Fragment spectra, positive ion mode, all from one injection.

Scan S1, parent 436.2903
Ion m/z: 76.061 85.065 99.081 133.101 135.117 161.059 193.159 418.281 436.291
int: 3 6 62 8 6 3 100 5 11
ann: - [C5H9O+] [C6H11O+] [C10H13+] [C10H15+] - [C13H21O+] [C21H40NO7+] [C21H42NO8+ precursor]
Call: Precursor ion composition C21H42NO8+; no structure assigned.

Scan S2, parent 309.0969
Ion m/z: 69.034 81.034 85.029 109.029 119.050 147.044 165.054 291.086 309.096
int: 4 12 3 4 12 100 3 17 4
ann: [C4H5O+] [C5H5O+] - [C6H5O2+] [C8H7O+] [C9H7O2+] - [C15H15O6+] [C15H17O7+ precursor]
Call: The ion is C15H17O7+. Class: Cinnamic acids and derivatives. (p = 1.00).

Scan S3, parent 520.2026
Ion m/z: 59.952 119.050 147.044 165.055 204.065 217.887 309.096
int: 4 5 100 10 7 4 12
ann: - [C8H7O+] [C9H7O2+] [C9H9O3+] - - -
Call: Likely formula C22H30O13 ([M+NH4]+, ion C22H34NO13+). Class: Cinnamic acids and derivatives. (p = 0.96).
